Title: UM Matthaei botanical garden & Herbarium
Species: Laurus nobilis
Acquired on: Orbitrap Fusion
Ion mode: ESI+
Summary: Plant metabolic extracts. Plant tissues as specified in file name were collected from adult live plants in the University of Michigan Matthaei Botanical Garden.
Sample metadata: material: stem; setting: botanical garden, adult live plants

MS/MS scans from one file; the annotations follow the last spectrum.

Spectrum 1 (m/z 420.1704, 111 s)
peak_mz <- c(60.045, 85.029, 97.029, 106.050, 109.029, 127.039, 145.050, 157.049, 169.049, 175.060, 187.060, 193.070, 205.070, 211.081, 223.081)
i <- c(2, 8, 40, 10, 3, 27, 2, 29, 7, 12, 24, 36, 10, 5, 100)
label <- c(NA, "C4H5O2+", "C5H5O2+", NA, NA, "C6H7O3+", NA, "C7H9O4+", "C8H9O4+", "C7H11O5+", "C8H11O5+", "C7H13O6+", "C8H13O6+", "C7H15O7+", "C8H15O7+")
Spectrum 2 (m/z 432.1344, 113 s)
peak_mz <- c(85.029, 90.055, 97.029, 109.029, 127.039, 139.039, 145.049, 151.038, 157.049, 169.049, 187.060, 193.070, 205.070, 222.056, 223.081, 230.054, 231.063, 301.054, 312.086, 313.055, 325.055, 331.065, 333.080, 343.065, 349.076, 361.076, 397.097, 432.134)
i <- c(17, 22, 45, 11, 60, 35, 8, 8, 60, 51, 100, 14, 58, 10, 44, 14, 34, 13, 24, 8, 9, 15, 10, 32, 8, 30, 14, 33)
label <- c("C4H5O2+", NA, "C5H5O2+", "C6H5O2+", "C6H7O3+", "C7H7O3+", "C6H9O4+", "C8H7O3+", "C7H9O4+", "C8H9O4+", "C8H11O5+", "C7H13O6+", "C8H13O6+", NA, "C8H15O7+", NA, NA, "C12H13O9+", NA, "C13H13O9+", NA, "C13H15O10+", "C13H17O10+ (loss of CH9NO4)", "C14H15O10+ (loss of H11NO4)", "C13H17O11+ (loss of CH9NO3)", "C14H17O11+ (loss of H9NO3)", "C14H21O13+ (loss of H2O + NH3)", "C14H26NO14+ (precursor)")
Spectrum 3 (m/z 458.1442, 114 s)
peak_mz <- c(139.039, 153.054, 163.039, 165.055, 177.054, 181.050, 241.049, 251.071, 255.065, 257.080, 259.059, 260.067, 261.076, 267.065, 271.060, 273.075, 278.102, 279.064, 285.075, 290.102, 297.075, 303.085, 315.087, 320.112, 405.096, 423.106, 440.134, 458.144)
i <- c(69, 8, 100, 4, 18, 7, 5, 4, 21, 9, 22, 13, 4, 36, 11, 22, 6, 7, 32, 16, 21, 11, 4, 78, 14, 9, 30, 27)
label <- c("C7H7O3+", "C8H9O3+", "C9H7O3+", "C9H9O3+", "C10H9O3+", "C9H9O4+", "C14H9O4+", NA, "C15H11O4+", "C15H13O4+", "C14H11O5+", "C14H12O5+•", "C14H13O5+", "C16H11O4+", "C15H11O5+", "C15H13O5+", "C14H16NO5+", "C17H11O4+", "C16H13O5+", "C15H16NO5+", "C17H13O5+", "C16H15O6+", NA, "C16H18NO6+", "C23H17O7+ (loss of 2 H2O + NH3)", "C23H19O8+ (loss of H2O + NH3)", "C23H22NO8+ (loss of H2O)", "C23H24NO9+ (precursor)")
Spectrum 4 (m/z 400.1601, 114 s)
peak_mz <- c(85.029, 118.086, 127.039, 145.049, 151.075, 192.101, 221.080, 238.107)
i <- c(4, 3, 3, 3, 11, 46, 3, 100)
label <- c("C4H5O2+", NA, NA, NA, "C9H11O2+", "C11H14NO2+", NA, "C12H16NO4+")
Spectrum 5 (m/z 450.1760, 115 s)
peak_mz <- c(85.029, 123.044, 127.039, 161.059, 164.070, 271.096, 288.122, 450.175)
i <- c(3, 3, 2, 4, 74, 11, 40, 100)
label <- c(NA, "C7H7O2+", NA, "C10H9O2+", "C9H10NO2+", "C16H15O4+", "C16H18NO4+", "C22H28NO9+ (precursor)")
Spectrum 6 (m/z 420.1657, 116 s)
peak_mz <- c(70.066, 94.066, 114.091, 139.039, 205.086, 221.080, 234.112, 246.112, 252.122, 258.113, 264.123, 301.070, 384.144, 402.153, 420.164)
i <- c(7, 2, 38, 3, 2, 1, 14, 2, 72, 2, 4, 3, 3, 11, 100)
label <- c("C4H8N+", NA, "C6H12NO+", NA, NA, NA, "C13H16NO3+", NA, "C13H18NO4+", NA, "C14H18NO4+", NA, "C21H22NO6+ (loss of 2 H2O)", "C21H24NO7+ (loss of H2O)", "C21H26NO8+ (precursor)")
Spectrum 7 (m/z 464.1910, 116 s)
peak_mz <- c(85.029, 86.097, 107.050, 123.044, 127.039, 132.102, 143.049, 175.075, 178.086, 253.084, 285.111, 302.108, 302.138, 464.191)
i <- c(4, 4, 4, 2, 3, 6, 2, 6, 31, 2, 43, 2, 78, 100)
label <- c("C4H5O2+", "C5H12N+", "C7H7O+", NA, NA, "C6H14NO2+", NA, "C11H11O2+", "C10H12NO2+", NA, "C17H17O4+", NA, "C17H20NO4+", "C23H30NO9+ (precursor)")
Spectrum 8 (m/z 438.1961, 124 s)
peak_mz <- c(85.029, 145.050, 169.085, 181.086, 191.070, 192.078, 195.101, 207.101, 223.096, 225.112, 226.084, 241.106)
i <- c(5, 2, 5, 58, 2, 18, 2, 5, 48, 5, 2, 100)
label <- c("C4H5O2+", NA, "C9H13O3+", "C10H13O3+", NA, "C11H12O3+•", NA, "C12H15O3+", "C12H15O4+", "C12H17O4+", NA, "C12H17O5+")
Spectrum 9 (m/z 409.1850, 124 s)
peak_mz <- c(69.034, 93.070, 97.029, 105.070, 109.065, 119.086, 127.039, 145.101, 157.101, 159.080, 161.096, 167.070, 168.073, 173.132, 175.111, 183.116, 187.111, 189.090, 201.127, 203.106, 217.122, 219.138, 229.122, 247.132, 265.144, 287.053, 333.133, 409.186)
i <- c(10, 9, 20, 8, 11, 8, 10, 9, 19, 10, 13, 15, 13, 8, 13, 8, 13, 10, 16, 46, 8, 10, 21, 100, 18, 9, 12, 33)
label <- c("C4H5O+", "C7H9+", "C5H5O2+", "C8H9+", "C7H9O+", "C9H11+", "C6H7O3+", "C11H13+", "C12H13+", "C11H11O+", "C11H13O+", "C9H11O3+", NA, "C13H17+", "C12H15O+", "C14H15+", "C13H15O+", "C12H13O2+", "C14H17O+", "C13H15O2+", "C14H17O2+", "C14H19O2+", "C15H17O2+", "C15H19O3+", "C15H21O4+", NA, "C18H21O6+ (loss of C3H8O2)", "C21H29O8+ (precursor)")
Spectrum 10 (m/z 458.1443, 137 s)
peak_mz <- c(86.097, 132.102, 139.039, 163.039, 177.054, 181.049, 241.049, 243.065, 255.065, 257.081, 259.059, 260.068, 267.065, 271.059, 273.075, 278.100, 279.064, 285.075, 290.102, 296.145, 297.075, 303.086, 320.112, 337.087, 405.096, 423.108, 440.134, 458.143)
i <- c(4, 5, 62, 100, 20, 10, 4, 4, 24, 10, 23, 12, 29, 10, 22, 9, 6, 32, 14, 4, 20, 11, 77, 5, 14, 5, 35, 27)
label <- c("C5H12N+", "C6H14NO2+", "C7H7O3+", "C9H7O3+", "C10H9O3+", "C9H9O4+", "C14H9O4+", "C14H11O4+", "C15H11O4+", "C15H13O4+", "C14H11O5+", "C14H12O5+•", "C16H11O4+", "C15H11O5+", "C15H13O5+", NA, "C17H11O4+", "C16H13O5+", "C15H16NO5+", NA, "C17H13O5+", "C16H15O6+", "C16H18NO6+", NA, "C23H17O7+ (loss of 2 H2O + NH3)", "C23H19O8+ (loss of H2O + NH3)", "C23H22NO8+ (loss of H2O)", "C23H24NO9+ (precursor)")
Spectrum 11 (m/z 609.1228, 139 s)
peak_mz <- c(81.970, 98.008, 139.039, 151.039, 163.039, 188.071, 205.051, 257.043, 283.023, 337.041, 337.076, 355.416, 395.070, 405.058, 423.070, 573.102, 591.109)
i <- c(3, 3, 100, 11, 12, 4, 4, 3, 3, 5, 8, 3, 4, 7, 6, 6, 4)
label <- c(NA, NA, "C7H7O3+", "C8H7O3+", "C9H7O3+", NA, NA, NA, NA, "C11H13O12+", NA, NA, NA, "C22H13O8+", "C22H15O9+", "C30H21O12+ (loss of 2 H2O)", NA)
Spectrum 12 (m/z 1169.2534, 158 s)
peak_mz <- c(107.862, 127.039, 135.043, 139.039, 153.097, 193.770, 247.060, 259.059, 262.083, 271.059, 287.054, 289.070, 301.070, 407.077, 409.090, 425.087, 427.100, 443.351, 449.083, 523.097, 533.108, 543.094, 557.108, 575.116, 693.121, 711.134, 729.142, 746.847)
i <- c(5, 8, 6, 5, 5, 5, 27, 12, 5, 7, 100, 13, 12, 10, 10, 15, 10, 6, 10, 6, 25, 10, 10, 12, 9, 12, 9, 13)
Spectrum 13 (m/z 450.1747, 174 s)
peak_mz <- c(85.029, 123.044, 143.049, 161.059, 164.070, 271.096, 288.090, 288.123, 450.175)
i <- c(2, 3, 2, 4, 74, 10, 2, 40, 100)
label <- c(NA, NA, NA, "C10H9O2+", "C9H10NO2+", "C16H15O4+", NA, "C16H18NO4+", "C22H28NO9+ (precursor)")
Spectrum 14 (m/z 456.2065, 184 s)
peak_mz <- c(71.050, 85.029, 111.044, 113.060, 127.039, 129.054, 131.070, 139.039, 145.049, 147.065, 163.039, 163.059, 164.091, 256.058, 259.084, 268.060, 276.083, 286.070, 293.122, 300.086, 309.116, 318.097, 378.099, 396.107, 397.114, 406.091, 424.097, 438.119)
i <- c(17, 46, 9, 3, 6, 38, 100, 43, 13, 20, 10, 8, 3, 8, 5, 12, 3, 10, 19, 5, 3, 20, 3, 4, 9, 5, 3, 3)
label <- c("C4H7O+", "C4H5O2+", "C6H7O2+", NA, "C6H7O3+", "C6H9O3+", "C6H11O3+", "C7H7O3+", "C6H9O4+", "C6H11O4+", "C9H7O3+", "C6H11O5+", NA, NA, NA, NA, NA, NA, "C12H21O8+", NA, NA, NA, NA, NA, NA, NA, NA, NA)
Spectrum 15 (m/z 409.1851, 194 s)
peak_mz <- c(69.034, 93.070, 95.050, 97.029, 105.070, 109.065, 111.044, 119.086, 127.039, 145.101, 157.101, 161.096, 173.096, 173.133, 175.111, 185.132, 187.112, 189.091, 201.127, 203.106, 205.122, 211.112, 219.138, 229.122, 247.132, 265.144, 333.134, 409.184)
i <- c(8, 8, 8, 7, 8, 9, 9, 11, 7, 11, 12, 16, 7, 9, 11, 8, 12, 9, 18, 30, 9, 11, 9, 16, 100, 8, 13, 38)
label <- c("C4H5O+", "C7H9+", "C6H7O+", "C5H5O2+", "C8H9+", "C7H9O+", "C6H7O2+", "C9H11+", "C6H7O3+", "C11H13+", "C12H13+", "C11H13O+", "C12H13O+", "C13H17+", "C12H15O+", "C14H17+", "C13H15O+", "C12H13O2+", "C14H17O+", "C13H15O2+", "C13H17O2+", "C15H15O+", "C14H19O2+", "C15H17O2+", "C15H19O3+", "C15H21O4+", "C18H21O6+ (loss of C3H8O2)", "C21H29O8+ (precursor)")
Spectrum 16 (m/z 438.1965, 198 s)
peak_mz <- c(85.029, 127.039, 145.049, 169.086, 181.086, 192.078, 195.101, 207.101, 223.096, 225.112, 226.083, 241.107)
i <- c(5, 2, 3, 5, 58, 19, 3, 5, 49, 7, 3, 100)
label <- c("C4H5O2+", NA, NA, "C9H13O3+", "C10H13O3+", "C11H12O3+•", NA, "C12H15O3+", "C12H15O4+", "C12H17O4+", NA, "C12H17O5+")
Spectrum 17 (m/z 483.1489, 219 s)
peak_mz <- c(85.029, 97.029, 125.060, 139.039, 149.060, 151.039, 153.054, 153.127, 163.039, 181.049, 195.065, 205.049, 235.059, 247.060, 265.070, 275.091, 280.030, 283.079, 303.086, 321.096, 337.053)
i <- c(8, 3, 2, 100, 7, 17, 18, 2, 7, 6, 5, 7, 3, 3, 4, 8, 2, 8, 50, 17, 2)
label <- c("C4H5O2+", "C5H5O2+", "C7H9O2+", "C7H7O3+", "C9H9O2+", "C8H7O3+", "C8H9O3+", NA, "C9H7O3+", "C9H9O4+", "C10H11O4+", "C11H9O4+", "C12H11O5+", "C13H11O5+", "C13H13O6+", NA, NA, NA, "C16H15O6+", "C16H17O7+", NA)
Spectrum 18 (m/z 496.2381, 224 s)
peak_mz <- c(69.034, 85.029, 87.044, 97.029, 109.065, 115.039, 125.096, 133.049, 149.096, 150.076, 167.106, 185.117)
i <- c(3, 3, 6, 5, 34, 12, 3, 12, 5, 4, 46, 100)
label <- c(NA, NA, "C4H7O2+", "C5H5O2+", "C7H9O+", "C5H7O3+", NA, "C5H9O4+", "C10H13O+", NA, "C10H15O2+", "C10H17O3+")
Spectrum 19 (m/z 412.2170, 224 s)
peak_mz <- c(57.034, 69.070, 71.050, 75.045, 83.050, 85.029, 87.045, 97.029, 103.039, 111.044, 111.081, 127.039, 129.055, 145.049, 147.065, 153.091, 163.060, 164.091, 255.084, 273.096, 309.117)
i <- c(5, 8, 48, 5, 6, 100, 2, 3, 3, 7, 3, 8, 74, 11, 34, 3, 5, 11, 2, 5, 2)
label <- c("C3H5O+", "C5H9+", "C4H7O+", "C3H7O2+", "C5H7O+", "C4H5O2+", NA, NA, NA, "C6H7O2+", NA, "C6H7O3+", "C6H9O3+", "C6H9O4+", "C6H11O4+", NA, "C6H11O5+", "C6H14NO4+", NA, NA, NA)
Spectrum 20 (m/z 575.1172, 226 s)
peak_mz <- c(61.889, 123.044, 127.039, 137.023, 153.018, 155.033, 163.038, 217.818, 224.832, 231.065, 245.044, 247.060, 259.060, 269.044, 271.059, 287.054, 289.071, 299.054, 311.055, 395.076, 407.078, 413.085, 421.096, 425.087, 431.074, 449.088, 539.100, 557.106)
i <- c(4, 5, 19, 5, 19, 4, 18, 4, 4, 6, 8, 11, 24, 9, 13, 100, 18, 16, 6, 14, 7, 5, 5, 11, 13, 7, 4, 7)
label <- c(NA, "C7H7O2+", "C6H7O3+", "C7H5O3+", "C7H5O4+", NA, "C9H7O3+", NA, NA, "C13H11O4+", "C13H9O5+", "C13H11O5+", "C14H11O5+", "C15H9O5+", "C15H11O5+", "C15H11O6+", "C15H13O6+", "C16H11O6+", "C17H11O6+", "C21H15O8+", "C22H15O8+", "C21H17O9+", NA, "C22H17O9+", "C24H15O8+", "C24H17O9+", "C30H19O10+ (loss of 2 H2O)", "C30H21O11+ (loss of H2O)")
Spectrum 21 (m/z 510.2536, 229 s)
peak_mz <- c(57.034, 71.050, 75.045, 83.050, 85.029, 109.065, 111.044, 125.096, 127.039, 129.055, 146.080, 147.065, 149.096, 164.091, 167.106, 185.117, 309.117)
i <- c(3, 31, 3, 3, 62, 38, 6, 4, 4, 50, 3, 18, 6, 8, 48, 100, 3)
label <- c(NA, "C4H7O+", NA, NA, "C4H5O2+", "C7H9O+", "C6H7O2+", NA, NA, "C6H9O3+", NA, "C6H11O4+", "C10H13O+", "C6H14NO4+", "C10H15O2+", "C10H17O3+", NA)
Spectrum 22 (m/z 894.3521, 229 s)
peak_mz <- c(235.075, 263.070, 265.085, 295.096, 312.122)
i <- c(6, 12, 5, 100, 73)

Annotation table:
1 (420.1704): C14H30NO13+; most likely C14H26O13 as [M+NH4]+. No structure assigned. Confidence 0.98.
2 (432.1344): Ion formula C14H26NO14+; adduct and structure open. Confidence 0.99.
3 (458.1442): C23H24NO9+; most likely C23H23NO9 as [M+H]+. No structure assigned.
4 (400.1601): C18H26NO9+; most likely C18H25NO9 as [M+H]+. No structure assigned.
5 (450.1760): C22H28NO9+; most likely C22H27NO9 as [M+H]+. No structure assigned. Likely class: Isoquinolines and derivatives.
Chance of each structure for C22H27NO9 [M+H]+: OCC1OC(Oc2cc(CC3NCCc4cc(O)c(O)cc43)ccc2O)C(O)C(O)C1O (in silico) (13%); OCC1OC(Oc2ccc(CC3NCCc4cc(O)c(O)cc43)cc2O)C(O)C(O)C1O (in silico) (4%); something else (83%)
6 (420.1657): C21H26NO8+; most likely C21H25NO8 as [M+H]+. No structure assigned.
7 (464.1910): C23H30NO9+; most likely C23H29NO9 as [M+H]+. No structure assigned. Likely class: Isoquinolines and derivatives. Confidence 0.98.
8 (438.1961): C18H32NO11+; most likely C18H28O11 as [M+NH4]+. No structure assigned.
Chance of each structure for C18H28O11 [M+NH4]+: COc1cc(C(O)C(CO)OC2OC(CO)C(O)C(O)C2O)cc(OC)c1OC (11%); COc1cc(C(O)C(O)COC2OC(CO)C(O)C(O)C2O)cc(OC)c1OC (in silico) (4%); something else (85%)
9 (409.1850): Ion formula C21H29O8+; adduct and structure open. Confidence 0.98.
10 (458.1443): C23H24NO9+; most likely C23H23NO9 as [M+H]+. No structure assigned. Confidence 0.95.
11 (609.1228): C30H25O14+; most likely C30H24O14 as [M+H]+. No structure assigned. Confidence 0.93.
Chance of each structure for C30H24O14 [M+H]+: Oc1cc(O)c2c(c1)OC1(c3cc(O)c(O)c(O)c3)Oc3cc4c(c(O)c3C2C1O)CC(O)C(c1cc(O)c(O)c(O)c1)O4 (7%); O=C1C(O)=C2c3c(C4Oc5cc(O)cc(O)c5CC4O)cc(O)c(O)c3OC23CC1(O)OC1Cc2c(O)cc(O)cc2OC13 (7%); Oc1cc(O)c2c(c1)OC1(c3cc(O)c(O)c(O)c3)Oc3cc(O)c4c(c3C2C1O)OC(c1cc(O)c(O)c(O)c1)C(O)C4 (3%); something else (83%)
12 (1169.2534): No annotation.
13 (450.1747): C22H28NO9+; most likely C22H27NO9 as [M+H]+. No structure assigned. Likely class: Isoquinolines and derivatives.
Chance of each structure for C22H27NO9 [M+H]+: OCC1OC(Oc2cc(CC3NCCc4cc(O)c(O)cc43)ccc2O)C(O)C(O)C1O (in silico) (13%); OCC1OC(Oc2ccc(CC3NCCc4cc(O)c(O)cc43)cc2O)C(O)C(O)C1O (in silico) (4%); something else (83%)
14 (456.2065): C18H34NO12+; most likely C18H30O12 as [M+NH4]+. No structure assigned. Confidence 0.93.
15 (409.1851): Ion formula C21H29O8+; adduct and structure open. Confidence 0.98.
16 (438.1965): C18H32NO11+; most likely C18H28O11 as [M+NH4]+. No structure assigned. Confidence 0.98.
Chance of each structure for C18H28O11 [M+NH4]+: COc1cc(C(O)C(CO)OC2OC(CO)C(O)C(O)C2O)cc(OC)c1OC (8%); COc1cc(C(O)C(O)COC2OC(CO)C(O)C(O)C2O)cc(OC)c1OC (in silico) (4%); something else (88%)
17 (483.1489): Level 3: related to the [M+H]+ ion of Catechin 3-O-glucose, OCC1OC(OC2Cc3c(O)cc(O)cc3OC2c2ccc(O)c(O)c2)C(O)C(O)C1O, with +CH2O (+30.0106 Da). Ion C22H27O12+, neutral C22H26O12. The scaffold is a hypothesis.
18 (496.2381): C21H38NO12+; most likely C21H34O12 as [M+NH4]+. No structure assigned. Confidence 0.99.
19 (412.2170): C17H34NO10+; most likely C17H30O10 as [M+NH4]+. No structure assigned. Confidence 0.99.
Chance of each structure for C17H30O10 [M+NH4]+: C=C(C)CCOC1OC(COC2OC(C)C(O)C(O)C2O)C(O)C(O)C1O (in silico) (11%); C=CC(C)(C)OC1OC(COC2OC(C)C(O)C(O)C2O)C(O)C(O)C1O (6%); C=C(C)CCOC1OC(CO)C(O)C(O)C1OC1OC(C)C(O)C(O)C1O (in silico) (4%); something else (79%)
20 (575.1172): C30H23O12+; most likely C30H22O12 as [M+H]+. No structure assigned. Confidence 0.96.
Chance of each structure for C30H22O12 [M+H]+: O=C1Cc2c(O)cc3c(c2OC1c1ccc(O)c(O)c1)C1c2c(O)cc(O)cc2OC(c2ccc(O)c(O)c2)(O3)C1O (in silico) (6%); O=C1Cc2c(O)cc(O)c(C3C(=O)C(c4ccc(O)c(O)c4)Oc4cc(O)cc(O)c43)c2OC1c1ccc(O)c(O)c1 (4%); something else (90%)
21 (510.2536): C22H40NO12+; most likely C22H36O12 as [M+NH4]+. No structure assigned.
22 (894.3521): Unassigned.
